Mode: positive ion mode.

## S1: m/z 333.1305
173.7977 = 4; 271.1304 = 82 = C15H20NaO3+ (loss of CH2O3); 273.1096 = 38 = C14H18NaO4+ (loss of C2H4O2); 287.1248 = 5 = C15H20NaO4+ (loss of CH2O2); 315.1183 = 5; 333.1321 = 100 = C16H22NaO6+ (precursor)
-> Ion formula C16H22NaO6+; adduct and structure open.

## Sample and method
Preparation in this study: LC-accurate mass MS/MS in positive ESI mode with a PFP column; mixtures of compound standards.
This injection: run type: standard; material: mixture of reference compounds (metabolites and exposome chemicals); method: positive ESI, PFP column
Project: 2022 CASMI Contest - Raw Data
